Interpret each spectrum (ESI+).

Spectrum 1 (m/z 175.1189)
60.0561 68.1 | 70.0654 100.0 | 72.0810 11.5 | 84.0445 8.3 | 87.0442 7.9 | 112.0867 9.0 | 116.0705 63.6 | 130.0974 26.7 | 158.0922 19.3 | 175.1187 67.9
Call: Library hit: Arginine; C6H14N4O2; [M+H]+; O=C(O)C(N)CCCNC(=N)N. Compound class: Organic acids and derivatives > Carboxylic acids and derivatives. Elutes at 0.4 min.
Annotated peaks: 70.0654 C4H8N+; 72.0810 C4H10N+; 112.0867 C5H10N3+ (CH5NO2 lost); 116.0705 C5H10NO2+ (CH5N3 lost); 130.0974 C5H12N3O+ (CH3NO lost); 158.0922 C6H12N3O2+ (NH3 lost); 175.1187 C6H15N4O2+ (precursor)

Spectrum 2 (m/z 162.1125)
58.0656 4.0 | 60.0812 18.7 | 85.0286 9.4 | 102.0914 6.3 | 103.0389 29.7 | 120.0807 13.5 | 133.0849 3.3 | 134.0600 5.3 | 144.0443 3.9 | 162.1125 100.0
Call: Ion formula C7H16NO3+; adduct and structure open. Class: Organonitrogen compounds. Estimated probability 1.00. Elutes at 0.5 min.
Annotated peaks: 58.0656 C3H8N+; 60.0812 C3H10N+; 85.0286 C4H5O2+ (C3H11NO lost); 102.0914 C5H12NO+ (C2H4O2 lost); 103.0389 C4H7O3+ (C3H9N lost); 133.0849 C6H13O3+ (CH3N lost); 162.1125 C7H16NO3+ (precursor)

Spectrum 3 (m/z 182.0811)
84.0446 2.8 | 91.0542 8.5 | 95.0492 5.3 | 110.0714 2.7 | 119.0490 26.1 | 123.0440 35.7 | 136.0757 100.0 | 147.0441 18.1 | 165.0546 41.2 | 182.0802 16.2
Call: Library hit: Tyrosine; C9H11NO3; [M+H]+; NC(Cc1ccc(O)cc1)C(=O)O. (Organic acids and derivatives / Carboxylic acids and derivatives). Elutes at 0.5 min.
Annotated peaks: 91.0542 C7H7+ (C2H5NO3 lost); 95.0492 C6H7O+ (C3H5NO2 lost); 119.0490 C8H7O+ (CH5NO2 lost); 123.0440 C7H7O2+ (C2H5NO lost); 136.0757 C8H10NO+ (CH2O2 lost); 147.0441 C9H7O2+ (H2O + NH3 lost); 165.0546 C9H9O3+ (NH3 lost); 182.0802 C9H12NO3+ (precursor)

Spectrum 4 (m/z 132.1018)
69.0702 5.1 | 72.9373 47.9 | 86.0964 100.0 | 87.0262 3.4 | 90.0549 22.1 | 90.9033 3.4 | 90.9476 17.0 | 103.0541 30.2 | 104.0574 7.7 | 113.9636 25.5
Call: Ion formula C6H14NO2+; adduct and structure open. Class: Carboxylic acids and derivatives. Possibly formed in the source. Estimated probability 0.94. Elutes at 0.5 min.
Annotated peaks: 69.0702 C5H9+ (CH5NO2 lost); 86.0964 C5H12N+ (CH2O2 lost); 90.0549 C3H8NO2+ (C3H6 lost)

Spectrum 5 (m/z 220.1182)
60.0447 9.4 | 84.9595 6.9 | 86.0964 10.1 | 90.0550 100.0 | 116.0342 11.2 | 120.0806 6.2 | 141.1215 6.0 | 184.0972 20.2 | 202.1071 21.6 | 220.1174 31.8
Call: Level 3: C9H17NO5 | [M+H]+ | pantothenic acid or isomer | CC(C)(CO)C(O)C(=O)NCCC(=O)O. Belongs to Organooxygen compounds. Elutes at 0.7 min.
Annotated peaks: 90.0550 C3H8NO2+; 116.0342 C4H6NO3+; 184.0972 C9H14NO3+ (2 H2O lost); 202.1071 C9H16NO4+ (H2O lost); 220.1174 C9H18NO5+ (precursor)

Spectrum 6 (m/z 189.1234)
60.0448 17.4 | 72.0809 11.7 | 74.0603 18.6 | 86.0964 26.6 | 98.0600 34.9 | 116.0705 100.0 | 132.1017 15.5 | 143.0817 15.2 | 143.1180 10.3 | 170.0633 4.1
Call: Ion C8H17N2O3+, likely [M+H]+ of C8H16N2O3; structure open. Class: Carboxylic acids and derivatives. Estimated probability 0.96. Elutes at 0.7 min.
Annotated peaks: 60.0448 C2H6NO+; 72.0809 C4H10N+; 74.0603 C3H8NO+; 86.0964 C5H12N+; 98.0600 C5H8NO+ (C3H9NO2 lost); 116.0705 C5H10NO2+ (C3H7NO lost); 132.1017 C6H14NO2+ (C2H3NO lost); 143.0817 C6H11N2O2+ (C2H6O lost); 143.1180 C7H15N2O+ (CH2O2 lost)

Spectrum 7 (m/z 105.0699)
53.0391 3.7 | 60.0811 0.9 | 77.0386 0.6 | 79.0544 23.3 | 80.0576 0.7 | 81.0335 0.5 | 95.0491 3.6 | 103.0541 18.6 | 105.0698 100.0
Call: Ion formula C8H9+; adduct and structure open. Possibly formed in the source. Estimated probability 1.00. Elutes at 0.8 min.
Annotated peaks: 53.0391 C4H5+ (C4H4 lost); 79.0544 C6H7+ (C2H2 lost); 105.0698 C8H9+ (precursor)

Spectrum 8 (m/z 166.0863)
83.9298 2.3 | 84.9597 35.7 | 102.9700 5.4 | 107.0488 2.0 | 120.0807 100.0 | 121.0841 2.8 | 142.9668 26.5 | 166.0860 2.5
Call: Ion formula C9H12NO2+; adduct and structure open. Class: Carboxylic acids and derivatives. Possibly formed in the source. Estimated probability 0.99. Elutes at 0.8 min.
Annotated peaks: 120.0807 C8H10N+ (CH2O2 lost); 166.0860 C9H12NO2+ (precursor)

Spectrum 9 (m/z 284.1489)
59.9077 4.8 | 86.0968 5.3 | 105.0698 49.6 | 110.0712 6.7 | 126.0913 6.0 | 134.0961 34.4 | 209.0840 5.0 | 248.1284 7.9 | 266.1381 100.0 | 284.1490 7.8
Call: Ion C14H22NO5+, likely [M+H]+ of C14H21NO5; structure open. Estimated probability 0.96. Elutes at 0.8 min.
Annotated peaks: 86.0968 C5H12N+; 105.0698 C8H9+; 126.0913 C7H12NO+; 134.0961 C9H12N+; 248.1284 C14H18NO3+ (2 H2O lost); 266.1381 C14H20NO4+ (H2O lost); 284.1490 C14H22NO5+ (precursor)
Chance of each structure for C14H21NO5 [M+H]+: 3,4,5,6-tetrahydroxy-2-(2-phenylethylamino)hexanal, O=CC(NCCc1ccccc1)C(O)C(O)C(O)CO, p=0.14; OCC1OC(O)(CNCCc2ccccc2)C(O)C1O (in silico), p=0.05; OC1COC(O)(CNCCc2ccccc2)C(O)C1O (in silico), p=0.05; OCC1(O)OC(CNCCc2ccccc2)C(O)C1O, p=0.03; other, p=0.73

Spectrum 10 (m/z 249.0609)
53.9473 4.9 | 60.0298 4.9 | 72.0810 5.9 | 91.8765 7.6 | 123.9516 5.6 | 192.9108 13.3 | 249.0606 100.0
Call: Unknown. Elutes at 0.9 min.

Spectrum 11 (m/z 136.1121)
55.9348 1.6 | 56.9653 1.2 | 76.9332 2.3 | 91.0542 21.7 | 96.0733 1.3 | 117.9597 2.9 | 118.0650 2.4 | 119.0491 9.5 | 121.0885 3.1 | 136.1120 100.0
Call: Ion formula C9H14N+; adduct and structure open. Estimated probability 1.00. Elutes at 1.0 min.
Annotated peaks: 91.0542 C7H7+ (C2H7N lost); 121.0885 C8H11N+•; 136.1120 C9H14N+ (precursor)

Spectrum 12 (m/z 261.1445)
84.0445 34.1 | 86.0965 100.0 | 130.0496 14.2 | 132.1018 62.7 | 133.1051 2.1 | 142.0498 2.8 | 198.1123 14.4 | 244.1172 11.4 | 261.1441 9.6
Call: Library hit: gamma-Glutamylleucine; C11H20N2O5; [M+H]+; CC(C)CC(NC(=O)CCC(N)C(=O)O)C(=O)O. Stereochemistry is not determined. Compound class: Organic acids and derivatives > Carboxylic acids and derivatives. Elutes at 1.0 min.
Annotated peaks: 84.0445 C4H6NO+; 86.0965 C5H12N+; 130.0496 C5H8NO3+; 132.1018 C6H14NO2+; 142.0498 C6H8NO3+; 198.1123 C10H16NO3+ (CH5NO2 lost); 244.1172 C11H18NO5+ (NH3 lost); 261.1441 C11H21N2O5+ (precursor)

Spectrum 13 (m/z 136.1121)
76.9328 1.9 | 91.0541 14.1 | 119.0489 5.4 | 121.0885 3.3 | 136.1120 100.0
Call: Ion formula C9H14N+; adduct and structure open. Estimated probability 1.00. Elutes at 1.4 min.
Annotated peaks: 91.0541 C7H7+ (C2H7N lost); 121.0885 C8H11N+•; 136.1120 C9H14N+ (precursor)

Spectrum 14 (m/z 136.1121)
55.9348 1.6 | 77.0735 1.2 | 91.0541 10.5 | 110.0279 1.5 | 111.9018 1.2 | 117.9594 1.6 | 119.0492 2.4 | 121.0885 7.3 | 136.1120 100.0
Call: Ion formula C9H14N+; adduct and structure open. Estimated probability 1.00. Elutes at 1.5 min.
Annotated peaks: 91.0541 C7H7+ (C2H7N lost); 121.0885 C8H11N+•; 136.1120 C9H14N+ (precursor)

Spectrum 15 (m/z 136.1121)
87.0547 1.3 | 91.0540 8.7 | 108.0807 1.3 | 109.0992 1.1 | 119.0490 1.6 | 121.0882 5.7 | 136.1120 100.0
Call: Ion formula C9H14N+; adduct and structure open. Estimated probability 1.00. Elutes at 1.7 min.
Annotated peaks: 91.0540 C7H7+ (C2H7N lost); 108.0807 C7H10N+ (C2H4 lost); 121.0882 C8H11N+•; 136.1120 C9H14N+ (precursor)

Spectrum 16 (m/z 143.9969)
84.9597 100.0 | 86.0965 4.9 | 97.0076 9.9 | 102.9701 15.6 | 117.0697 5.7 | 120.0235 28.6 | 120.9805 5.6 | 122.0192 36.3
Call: No annotation. Elutes at 1.9 min.

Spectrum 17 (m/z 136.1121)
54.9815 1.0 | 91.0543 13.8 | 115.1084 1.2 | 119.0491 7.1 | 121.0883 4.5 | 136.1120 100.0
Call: Ion formula C9H14N+; adduct and structure open. Estimated probability 1.00. Elutes at 1.9 min.
Annotated peaks: 91.0543 C7H7+ (C2H7N lost); 121.0883 C8H11N+•; 136.1120 C9H14N+ (precursor)

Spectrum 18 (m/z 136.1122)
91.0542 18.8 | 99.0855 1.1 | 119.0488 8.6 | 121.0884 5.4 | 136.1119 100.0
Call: Ion formula C9H14N+; adduct and structure open. Estimated probability 1.00. Elutes at 2.1 min.
Annotated peaks: 91.0542 C7H7+ (C2H7N lost); 121.0884 C8H11N+•; 136.1119 C9H14N+ (precursor)

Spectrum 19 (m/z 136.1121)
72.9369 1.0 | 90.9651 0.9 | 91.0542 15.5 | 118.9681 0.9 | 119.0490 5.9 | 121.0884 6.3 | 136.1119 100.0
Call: Ion formula C9H14N+; adduct and structure open. Estimated probability 1.00. Elutes at 2.2 min.
Annotated peaks: 91.0542 C7H7+ (C2H7N lost); 121.0884 C8H11N+•; 136.1119 C9H14N+ (precursor)

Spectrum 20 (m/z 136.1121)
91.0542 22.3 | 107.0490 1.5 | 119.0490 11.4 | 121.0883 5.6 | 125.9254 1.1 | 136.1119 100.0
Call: Ion formula C9H14N+; adduct and structure open. Estimated probability 1.00. Elutes at 2.5 min.
Annotated peaks: 91.0542 C7H7+ (C2H7N lost); 121.0883 C8H11N+•; 136.1119 C9H14N+ (precursor)

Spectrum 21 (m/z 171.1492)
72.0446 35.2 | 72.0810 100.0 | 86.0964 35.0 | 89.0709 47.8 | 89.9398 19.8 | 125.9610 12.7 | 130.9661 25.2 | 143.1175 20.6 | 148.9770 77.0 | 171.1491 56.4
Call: Ion C9H19N2O+, likely [M+H]+ of C9H18N2O; structure open. Estimated probability 0.95. Elutes at 2.6 min.
Annotated peaks: 72.0446 C3H6NO+ (C6H13N lost); 72.0810 C4H10N+ (C5H9NO lost); 86.0964 C5H12N+ (C4H7NO lost); 89.0709 C3H9N2O+ (C6H10 lost); 143.1175 C7H15N2O+ (C2H4 lost); 171.1491 C9H19N2O+ (precursor)
Chance of each structure for C9H18N2O [M+H]+: 3-Cyclohexyl-1,1-dimethylurea, CN(C)C(=O)NC1CCCCC1, p=0.11; other, p=0.89

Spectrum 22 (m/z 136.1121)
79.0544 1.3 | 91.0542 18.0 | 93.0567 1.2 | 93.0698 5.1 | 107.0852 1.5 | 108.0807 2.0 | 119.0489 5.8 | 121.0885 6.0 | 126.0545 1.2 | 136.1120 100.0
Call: Ion formula C9H14N+; adduct and structure open. Estimated probability 1.00. Elutes at 2.8 min.
Annotated peaks: 79.0544 C6H7+ (C3H7N lost); 91.0542 C7H7+ (C2H7N lost); 93.0698 C7H9+ (C2H5N lost); 107.0852 C8H11+ (CH3N lost); 108.0807 C7H10N+ (C2H4 lost); 121.0885 C8H11N+•; 136.1120 C9H14N+ (precursor)

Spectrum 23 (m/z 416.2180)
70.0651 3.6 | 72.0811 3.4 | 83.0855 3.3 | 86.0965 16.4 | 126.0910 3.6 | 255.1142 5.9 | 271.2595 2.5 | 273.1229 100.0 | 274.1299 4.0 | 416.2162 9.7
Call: No annotation. Elutes at 3.0 min.

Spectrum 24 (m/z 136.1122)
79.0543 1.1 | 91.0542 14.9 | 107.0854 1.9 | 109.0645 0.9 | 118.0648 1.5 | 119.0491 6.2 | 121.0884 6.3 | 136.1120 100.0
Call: Ion formula C9H14N+; adduct and structure open. Estimated probability 1.00. Elutes at 3.0 min.
Annotated peaks: 79.0543 C6H7+ (C3H7N lost); 91.0542 C7H7+ (C2H7N lost); 107.0854 C8H11+ (CH3N lost); 121.0884 C8H11N+•; 136.1120 C9H14N+ (precursor)

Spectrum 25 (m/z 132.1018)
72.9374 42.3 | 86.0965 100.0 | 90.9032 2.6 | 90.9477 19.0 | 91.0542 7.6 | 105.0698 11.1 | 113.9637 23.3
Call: Ion C6H14NO2+, likely [M+H]+ of C6H13NO2; structure open. Class: Carboxylic acids and derivatives. Estimated probability 0.95. Elutes at 3.2 min.
Annotated peaks: 86.0965 C5H12N+ (CH2O2 lost)
Chance of each structure for C6H13NO2 [M+H]+: Leucine, CC(C)CC(N)C(=O)O, p=0.49; Isoleucine, CCC(C)C(N)C(=O)O, p=0.06; other, p=0.45

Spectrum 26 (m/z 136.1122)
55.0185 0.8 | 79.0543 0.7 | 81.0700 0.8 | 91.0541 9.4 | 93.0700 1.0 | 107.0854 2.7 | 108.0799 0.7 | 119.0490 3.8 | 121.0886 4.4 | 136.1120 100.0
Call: Ion formula C9H14N+; adduct and structure open. Estimated probability 1.00. Elutes at 3.2 min.
Annotated peaks: 79.0543 C6H7+ (C3H7N lost); 81.0700 C6H9+ (C3H5N lost); 91.0541 C7H7+ (C2H7N lost); 93.0700 C7H9+ (C2H5N lost); 107.0854 C8H11+ (CH3N lost); 108.0799 C7H10N+ (C2H4 lost); 121.0886 C8H11N+•; 136.1120 C9H14N+ (precursor)

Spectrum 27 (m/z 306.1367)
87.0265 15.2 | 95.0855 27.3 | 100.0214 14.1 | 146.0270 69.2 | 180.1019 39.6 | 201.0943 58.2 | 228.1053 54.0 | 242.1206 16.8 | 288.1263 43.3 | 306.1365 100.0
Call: Ion C13H24NO5S+, likely [M+H]+ of C13H23NO5S; structure open. Class: Carboxylic acids and derivatives. Estimated probability 0.97. Elutes at 3.3 min.
Annotated peaks: 87.0265 C4H7S+; 95.0855 C7H11+; 100.0214 C4H6NS+; 146.0270 C5H8NO2S+; 180.1019 C10H14NO2+; 201.0943 C10H17O2S+; 228.1053 C11H18NO2S+ (C2H6O3 lost); 242.1206 C12H20NO2S+ (CH2O2 + H2O lost); 288.1263 C13H22NO4S+ (H2O lost); 306.1365 C13H24NO5S+ (precursor)

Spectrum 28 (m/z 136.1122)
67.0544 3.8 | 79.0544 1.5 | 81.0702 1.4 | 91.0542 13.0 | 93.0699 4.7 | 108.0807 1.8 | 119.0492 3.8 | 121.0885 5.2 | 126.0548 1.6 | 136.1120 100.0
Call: Ion formula C9H14N+; adduct and structure open. Estimated probability 1.00. Elutes at 3.5 min.
Annotated peaks: 67.0544 C5H7+ (C4H7N lost); 79.0544 C6H7+ (C3H7N lost); 81.0702 C6H9+ (C3H5N lost); 91.0542 C7H7+ (C2H7N lost); 93.0699 C7H9+ (C2H5N lost); 108.0807 C7H10N+ (C2H4 lost); 121.0885 C8H11N+•; 136.1120 C9H14N+ (precursor)

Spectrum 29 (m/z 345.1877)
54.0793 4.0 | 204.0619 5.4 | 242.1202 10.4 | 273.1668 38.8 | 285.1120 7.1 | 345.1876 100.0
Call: Not annotated. Elutes at 3.5 min.

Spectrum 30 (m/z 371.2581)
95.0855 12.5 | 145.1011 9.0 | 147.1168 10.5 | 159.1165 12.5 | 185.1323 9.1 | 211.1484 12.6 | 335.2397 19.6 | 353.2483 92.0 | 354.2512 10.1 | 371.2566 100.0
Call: Ion C24H35O3+, likely [M+H-2H2O]+ of C24H38O5; structure open. Class: Steroids and steroid derivatives. Estimated probability 0.75. Elutes at 3.6 min.
Annotated peaks: 95.0855 C7H11+; 145.1011 C11H13+; 147.1168 C11H15+; 159.1165 C12H15+; 185.1323 C14H17+; 211.1484 C16H19+; 353.2483 C24H33O2+ (H2O lost); 371.2566 C24H35O3+ (precursor)
Chance of each structure for C24H38O5 [M+H-2H2O]+: CC(CCC(=O)O)C1CCC2C3C(=CC(O)C12C)C1(C)CCC(O)CC1CC3O, p=0.12; CC(CCC(=O)O)C1CCC2C3C(=O)C(O)C4CC(O)CCC4(C)C3CCC12C, p=0.10; CC(CCC(=O)O)C1CCC2C3C(O)C=C4CC(O)CCC4(C)C3C(O)CC12C, p=0.03; other, p=0.75

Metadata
Sample origin: Rattus norvegicus
Mass spectrometer: Q Exactive
Setting: site NY
Material: cecum
Method: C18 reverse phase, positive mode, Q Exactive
Extract: 50% MeOH
Title: CMI - SEED - Cecum Metabolomics
